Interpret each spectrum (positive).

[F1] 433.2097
118.0666:7 129.0968:8 146.0615:28 147.0640:8 159.0906:11 185.0918:6[C8H13N2O3+] 188.0706:100[C11H10NO2+] 189.0747:17 205.0964:28[C11H13N2O2+] 254.1491:6[C12H20N3O3+]
-> Likely formula C21H28N4O6 ([M+H]+, ion C21H29N4O6+). RT 2.0 min.

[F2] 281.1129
84.0802:11[C5H10N+] 86.0612:6 100.0227:7 110.0701:9 115.0853:7 120.0814:100[C8H10N+] 121.0837:17 143.0822:8[C6H11N2O2+] 146.0610:6[C9H8NO+] 166.0881:20
-> Likely formula C13H16N2O5 ([M+H]+, ion C13H17N2O5+). Class: Carboxylic acids and derivatives. RT 2.2 min.
Chance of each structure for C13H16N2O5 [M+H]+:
  30% Asp-Phe, NC(CC(=O)O)C(=O)NC(Cc1ccccc1)C(=O)O
  19% H-phe-asp-oh, NC(Cc1ccccc1)C(=O)NC(CC(=O)O)C(=O)O
  9% beta-aspartyl-phenylalanine, NC(CC(=O)NC(Cc1ccccc1)C(=O)O)C(=O)O
  4% O=C(O)NCCC(=O)NC(Cc1ccccc1)C(=O)O (in silico)
  38% not listed

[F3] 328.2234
86.0964:19[C5H12N+] 116.0711:8[C5H10NO2+] 136.0760:20[C8H10NO+] 169.1339:25[C9H17N2O+] 183.1491:11[C10H19N2O+] 185.1655:10[C10H21N2O+] 215.1399:13[C10H19N2O3+] 229.1554:100[C11H21N2O3+ (C5H9NO lost)] 230.1581:13 244.1660:10[C11H22N3O3+ (C5H8O lost)]
-> Likely formula C16H29N3O4 ([M+H]+, ion C16H30N3O4+). RT 2.4 min.
Chance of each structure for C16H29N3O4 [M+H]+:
  44% Diprotin B, CC(C)CC(NC(=O)C1CCCN1C(=O)C(N)C(C)C)C(=O)O
  30% CCC(C)C(NC(=O)C1CCCN1C(=O)C(N)C(C)C)C(=O)O
  26% not listed

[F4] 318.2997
82.9461:19 86.0610:19 88.0773:19 122.0785:11 234.9286:10 270.2788:100[C17H36NO+ (CH4O2 lost)] 271.2841:16 274.2731:11[C16H36NO2+ (C2H4O lost)] 302.1947:11 318.2989:52[C18H40NO3+ precursor]
-> Composition C18H40NO3+; not identified further. RT 5.1 min.

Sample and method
Acquired on: maXis
Run type: medium control
Method: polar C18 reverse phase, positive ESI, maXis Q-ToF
Time: 72 h anaerobic incubation
Medium: reinforced clostridial medium with bile salts
Strain: Bacteroides cellulosilyticus CL02T12C19
Extract: methanol
Study: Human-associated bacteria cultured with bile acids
